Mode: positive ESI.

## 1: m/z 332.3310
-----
332.331 ... 100 C23H42N+ (precursor)
314.277 ... 1
240.269 ... 24 C16H34N+ loss of C7H8
119.086 ... 1
95.086 ... 1
91.054 ... 34 C7H7+
-----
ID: Benzyl-dimethyl-tetradecylammonium, CCCCCCCCCCCCCC[N+](C)(C)Cc1ccccc1 or a close isomer (C23H42N, [M]+). Likely class: Benzene and substituted derivatives. (p = 0.98). RT = 17.1 min.
Possible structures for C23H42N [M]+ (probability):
  Benzyl-dimethyl-tetradecylammonium, CCCCCCCCCCCCCC[N+](C)(C)Cc1ccccc1 (0.98)
  something else (0.02)

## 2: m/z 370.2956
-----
296.331 ... 5
227.128 ... 100 C12H19O4+
165.091 ... 57 C10H13O2+
147.080 ... 6 C10H11O+
139.075 ... 7 C8H11O2+
133.086 ... 20
121.065 ... 74 C8H9O+
93.070 ... 9 C7H9+
89.060 ... 29
85.101 ... 19 C6H13+
-----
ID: Ion C21H40NO4+, likely [M+NH4]+ of C21H36O4; structure open. Likely class: Phenol ethers. (p = 0.99). RT = 17.5 min.
Possible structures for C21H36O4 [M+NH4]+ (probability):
  CCCCCCC(C)(C)c1ccc(OCCOCCOCCO)cc1 (0.29)
  something else (0.71)

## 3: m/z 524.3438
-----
331.284 ... 9 C19H39O4+
313.273 ... 100 C19H37O3+
257.247 ... 6 C16H33O2+
239.237 ... 27 C16H31O+
123.117 ... 6 C9H15+
109.101 ... 11 C8H13+
95.086 ... 11 C7H11+
85.101 ... 9 C6H13+
83.086 ... 11 C6H11+
81.070 ... 10 C6H9+
-----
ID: Ion C25H50NO10+, likely [M+NH4]+ of C25H46O10; structure open. Likely class: Fatty Acyls. (p = 0.98). RT = 17.1 min.
Possible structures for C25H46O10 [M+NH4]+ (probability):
  CCCCCCCCCCCCCCCC(=O)OCC(O)COC1OC(C(=O)O)C(O)C(O)C1O (in silico) (0.15)
  CCCCCCCCCCCCCCCC(=O)OCC(CO)OC1OC(C(=O)O)C(O)C(O)C1O (in silico) (0.05)
  something else (0.80)

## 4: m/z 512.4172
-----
495.388 ... 15 C26H55O8+ loss of NH3
341.281 ... 4
327.202 ... 5 C14H31O8+
258.967 ... 4
208.858 ... 3
187.141 ... 3
177.112 ... 14 C8H17O4+
133.086 ... 55 C6H13O3+
89.060 ... 100 C4H9O2+
85.101 ... 6 C6H13+
-----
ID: Ion C26H58NO8+, likely [M+NH4]+ of C26H54O8; structure open. (p = 0.97). RT = 17.1 min.
Possible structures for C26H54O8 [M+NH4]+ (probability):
  Dodecylheptaglycol, CCCCCCCCCCCCOCCOCCOCCOCCOCCOCCOCCO (0.30)
  something else (0.70)

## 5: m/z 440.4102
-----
440.410 ... 100 C27H54NO3+ (precursor)
422.787 ... 2
386.978 ... 2
349.658 ... 2
340.321 ... 71 C21H42NO2+
300.290 ... 10 C18H38NO2+
283.263 ... 57 C18H35O2+
123.117 ... 3
102.091 ... 12 C5H12NO+
84.081 ... 3 C5H10N+
-----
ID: Ion C27H54NO3+, likely [M+H]+ of C27H53NO3; structure open. (p = 0.97). RT = 17.2 min.
Possible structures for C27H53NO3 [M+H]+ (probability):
  CCCCCCCCCCCCCCCC(=O)OCCN1C(C)(C)CC(O)CC1(C)C (in silico) (0.20)
  something else (0.80)

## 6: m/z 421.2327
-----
421.233 ... 100 C18H39NaO7P+ (precursor)
341.267 ... 22 C18H38NaO4+ loss of HPO3
321.144 ... 29 C12H27NaO6P+
276.748 ... 1
221.055 ... 11 C6H15NaO5P+
203.044 ... 7 C6H13NaO4P+
158.965 ... 1
146.982 ... 29 C2H5NaO4P+
90.977 ... 1
80.948 ... 2
-----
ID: Ion C18H39NaO7P+, likely [M+Na]+ of C18H39O7P; structure open. Likely class: Organic phosphoric acids and derivatives. (p = 0.97). RT = 16.8 min.
Possible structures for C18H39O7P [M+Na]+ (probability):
  Tri(butoxyethyl)phosphate, CCCCOCCOP(=O)(OCCOCCCC)OCCOCCCC (0.17)
  something else (0.83)

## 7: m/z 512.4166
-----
495.389 ... 13 C26H55O8+ loss of NH3
327.201 ... 8 C14H31O8+
301.274 ... 3
257.247 ... 9 C16H33O2+
177.112 ... 16 C8H17O4+
133.086 ... 50 C6H13O3+
117.091 ... 2
89.060 ... 100 C4H9O2+
87.044 ... 3
85.101 ... 19 C6H13+
-----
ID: Ion C26H58NO8+, likely [M+NH4]+ of C26H54O8; structure open. Likely class: Organooxygen compounds. (p = 0.99). RT = 17.6 min.
Possible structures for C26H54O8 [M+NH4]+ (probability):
  Dodecylheptaglycol, CCCCCCCCCCCCOCCOCCOCCOCCOCCOCCOCCO (0.62)
  something else (0.38)

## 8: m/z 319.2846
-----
151.096 ... 30 C6H15O4+
133.086 ... 16
107.070 ... 3 C4H11O3+
89.060 ... 100
85.101 ... 14 C6H13+
-----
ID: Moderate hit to Triethylene Glycol Monododecyl Ether, C(C)CCCCCCCCCCOCCOCCOCCO; C18H38O4 as [M+H]+. The formula is firmer than the structure. The spectrum does not place double bonds or branches. RT = 17.7 min

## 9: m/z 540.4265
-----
540.427 ... 53 C31H58NO6+ (precursor)
340.321 ... 100 C21H42NO2+
283.263 ... 56 C18H35O2+
283.232 ... 2
123.117 ... 30 C9H15+
102.091 ... 27 C5H12NO+
84.081 ... 6 C5H10N+
81.070 ... 12 C6H9+
-----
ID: The ion is C31H58NO6+. (p = 0.99). RT = 17.4 min

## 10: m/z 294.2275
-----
277.201 ... 22 C14H29O5+ loss of NH3
249.206 ... 13 C13H29O4+ loss of CH3NO
231.195 ... 2
173.154 ... 79 C10H21O2+
117.091 ... 30 C6H13O2+
115.112 ... 100 C7H15O+
101.096 ... 5 C6H13O+
97.101 ... 5 C7H13+
87.044 ... 85 C4H7O2+
-----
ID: Ion C14H32NO5+, likely [M+NH4]+ of C14H28O5; structure open. (p = 0.98). RT = 14.3 min.
Possible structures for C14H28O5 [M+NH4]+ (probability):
  2-[2-(2-butoxypropoxy)propoxy]propyl formate, CCCCOC(C)COC(C)COC(C)COC=O (0.09)
  CCCCOCC(C)OCC(C)OCC(C)OC=O (in silico) (0.07)
  CCCCOCCCOCCCOCCCOC=O (in silico) (0.03)
  2-[2-(2-butan-2-yloxypropoxy)propoxy]propyl formate, CCC(C)OC(C)COC(C)COC(C)COC=O (0.03)
  something else (0.78)

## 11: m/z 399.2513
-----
399.252 ... 3 C18H40O7P+ (precursor)
299.161 ... 40 C12H28O6P+ (piece *OP(=O)(OCCOCCCC)OCCOCCCC)
199.073 ... 100 C6H16O5P+
143.010 ... 15 C2H8O5P+
124.999 ... 3 C2H6O4P+
101.096 ... 30 C6H13O+ (piece *CCOCCCC)
98.984 ... 13 H4O4P+
83.086 ... 24 C6H11+
-----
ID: [M+H]+ of Tri(butoxyethyl)phosphate (C18H39O7P); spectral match. C(COP(=O)(OCCOCCCC)OCCOCCCC)OCCCC. Class: Organic phosphoric acids and derivatives. RT = 16.9 min

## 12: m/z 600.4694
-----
583.441 ... 11 C30H63O10+ loss of NH3
466.357 ... 3
257.248 ... 4 C16H33O2+
177.112 ... 15 C8H17O4+
149.966 ... 3
133.086 ... 48 C6H13O3+
117.091 ... 5 C6H13O2+
89.060 ... 100 C4H9O2+
87.044 ... 4
85.101 ... 18 C6H13+
-----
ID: Formula C30H62O10, ion [M+NH4]+. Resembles Polidocanol (CCCCCCCCCCCCOCCOCCOCCOCCOCCOCCOCCOCCOCCO) but not peak for peak; possibly an isomer. The spectrum does not place double bonds or branches. RT = 17.6 min

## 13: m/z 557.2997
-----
313.274 ... 100 C19H37O3+
257.249 ... 3
239.237 ... 23 C16H31O+
123.117 ... 8 C9H15+
109.101 ... 14 C8H13+
97.101 ... 9 C7H13+
95.086 ... 24 C7H11+
85.101 ... 10 C6H13+
83.086 ... 9 C6H11+
81.070 ... 13 C6H9+
-----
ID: Ion C25H49O11S+, likely [M+H]+ of C25H48O11S; structure open. Likely class: Glycerolipids. (p = 0.95). RT = 16.5 min

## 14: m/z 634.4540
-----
617.423 ... 7
291.232 ... 35 C19H31O2+
247.206 ... 26 C17H27O+
177.112 ... 22 C8H17O4+
165.091 ... 9 C10H13O2+
133.086 ... 59 C6H13O3+
121.065 ... 27 C8H9O+
89.060 ... 100 C4H9O2+
87.044 ... 22 C4H7O2+
85.101 ... 24 C6H13+
-----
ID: Level 3: C33H60O10 | [M+NH4]+ | Nonoxynol-9 or isomer | CCCCCCCCCc1ccc(OCCOCCOCCOCCOCCOCCOCCOCCOCCO)cc1. RT = 17.4 min

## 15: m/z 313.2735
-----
313.273 ... 100 C19H37O3+ (precursor)
269.867 ... 3
257.250 ... 5
239.237 ... 3 C16H31O+ loss of C3H6O2
123.117 ... 4 C9H15+
109.101 ... 13 C8H13+
95.086 ... 19 C7H11+
85.101 ... 15 C6H13+
83.086 ... 11 C6H11+
81.070 ... 4 C6H9+
-----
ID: The ion is C19H37O3+. Likely class: Glycerolipids. (p = 1.00). RT = 17.0 min

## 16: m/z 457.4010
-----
457.400 ... 100 C26H53N2O4+ (precursor)
398.327 ... 22 C23H44NO4+ loss of C3H9N
380.316 ... 12 C23H42NO3+ loss of C3H11NO
300.888 ... 1
269.728 ... 1
158.081 ... 15 C7H12NO3+
131.844 ... 1
116.071 ... 44 C5H10NO2+
112.076 ... 6 C6H10NO+
88.076 ... 2 C4H10NO+
-----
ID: The ion is C26H53N2O4+. (p = 0.99). RT = 15.9 min

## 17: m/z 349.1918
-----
349.193 ... 10 C22H25N2O2+ (precursor)
267.113 ... 90 C16H15N2O2+ loss of C6H10
214.123 ... 42 C14H16NO+
174.055 ... 17 C10H8NO2+
136.076 ... 3
132.044 ... 100 C8H6NO+
94.065 ... 47 C6H8N+
-----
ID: Ion C22H25N2O2+, likely [M+H]+ of C22H24N2O2; structure open. Likely class: Isoindoles and derivatives. (p = 0.99). RT = 14.3 min.
Possible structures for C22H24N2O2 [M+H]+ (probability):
  O=C(CC1c2ccccc2C(=O)N1C1CCCCC1)Nc1ccccc1 (in silico) (0.12)
  something else (0.88)

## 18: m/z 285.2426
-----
225.221 ... 11 C15H29O+ loss of C2H4O2
207.211 ... 16 C15H27+ loss of C2H6O3
137.133 ... 12 C10H17+
123.117 ... 26 C9H15+
111.117 ... 12 C8H15+
109.101 ... 52 C8H13+
97.102 ... 11 C7H13+
95.086 ... 100 C7H11+
83.086 ... 19 C6H11+
81.070 ... 44 C6H9+
-----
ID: The ion is C17H33O3+. (p = 0.99). RT = 16.9 min

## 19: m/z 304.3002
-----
304.300 ... 100 C21H38N+ (precursor)
212.238 ... 22 C14H30N+ loss of C7H8
91.054 ... 42 C7H7+
-----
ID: The ion is C21H38N+. Likely class: Benzene and substituted derivatives. (p = 1.00). RT = 16.0 min

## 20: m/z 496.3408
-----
496.340 ... 20 C24H51NO7P+ (precursor)
478.329 ... 7 C24H49NO6P+ loss of H2O
313.274 ... 4
184.073 ... 100 C5H15NO4P+
125.000 ... 8 C2H6O4P+
104.107 ... 82 C5H14NO+
86.097 ... 18 C5H12N+
-----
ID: Lipid: LPC 16:0 (C24H50NO7P, [M+H]+). RT = 16.5 min

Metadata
MS platform: Q-Exactive
Preparation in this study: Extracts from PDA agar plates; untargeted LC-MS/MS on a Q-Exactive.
This injection: medium: PDA agar; run type: medium control
Data set: Fusarium - Serratia Interaction
